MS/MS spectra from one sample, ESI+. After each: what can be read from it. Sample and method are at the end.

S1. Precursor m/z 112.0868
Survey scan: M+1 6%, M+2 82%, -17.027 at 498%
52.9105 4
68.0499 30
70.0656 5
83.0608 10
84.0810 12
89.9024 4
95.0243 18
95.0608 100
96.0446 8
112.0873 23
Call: The ion is C5H10N3+. Likely class: Organonitrogen compounds. May be an in-source fragment. Confidence 1.00. Retention time: 1220 s. Energy setting: 53.
Fragment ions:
- 68.0499 C4H6N+ (CH4N2 lost)
- 70.0656 C4H8N+ (CH2N2 lost)
- 83.0608 C4H7N2+ (CH3N lost)
- 95.0608 C5H7N2+ (NH3 lost)
- 112.0873 precursor

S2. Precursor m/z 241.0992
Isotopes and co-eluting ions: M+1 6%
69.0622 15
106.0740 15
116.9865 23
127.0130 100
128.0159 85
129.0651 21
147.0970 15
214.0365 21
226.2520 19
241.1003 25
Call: Unknown. Retention time: 1210 s. Energy setting: 53.

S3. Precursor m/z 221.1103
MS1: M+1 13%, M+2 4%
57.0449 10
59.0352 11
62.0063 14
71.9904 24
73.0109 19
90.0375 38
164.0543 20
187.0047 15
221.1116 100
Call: Likely formula C12H16N2S ([M+H]+, ion C12H17N2S+). Likely class: Benzene and substituted derivatives. Confidence 0.98. Retention time: 1570 s. Energy setting: 53.
Ranked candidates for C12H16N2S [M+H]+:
- Xylazine, Cc1cccc(C)c1NC1=NCCCS1: 0.49
- not listed: 0.51
Fragment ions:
- 57.0449 C2H5N2+
- 62.0063 CH4NS+
- 71.9904 C2H2NS+
- 73.0109 C3H5S+
- 90.0375 C3H8NS+
- 164.0543 C9H10NS+ (C3H7N lost)
- 221.1116 precursor

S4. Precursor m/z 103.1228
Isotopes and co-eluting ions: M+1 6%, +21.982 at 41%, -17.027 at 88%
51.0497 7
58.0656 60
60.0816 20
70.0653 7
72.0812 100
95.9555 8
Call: Likely formula C5H14N2 ([M+H]+, ion C5H15N2+). Likely class: Organonitrogen compounds. Confidence 0.98. Retention time: 1217 s. Energy setting: 53.
Fragment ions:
- 58.0656 C3H8N+ (C2H7N lost)
- 60.0816 C3H10N+ (C2H5N lost)
- 72.0812 C4H10N+ (CH5N lost)

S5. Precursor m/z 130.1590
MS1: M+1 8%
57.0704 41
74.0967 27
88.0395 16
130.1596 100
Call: The ion is C8H20N+. Likely class: Organonitrogen compounds. Confidence 1.00. Retention time: 1512 s. Energy setting: 53.
Fragment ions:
- 57.0704 C4H9+ (C4H11N lost)
- 74.0967 C4H12N+ (C4H8 lost)
- 130.1596 precursor

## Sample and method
Source: Rattus norvegicus
Mass spectrometer: Thermo Q Exactive Orbitrap
This injection: time: 3 weeks treatment; health: control (group housed); treatment: vehicle (saline); material: serum; group: Control; chromatography: HILIC; SeQuant ZIC-HILIC (150 x 2.1mm,5um)
Title: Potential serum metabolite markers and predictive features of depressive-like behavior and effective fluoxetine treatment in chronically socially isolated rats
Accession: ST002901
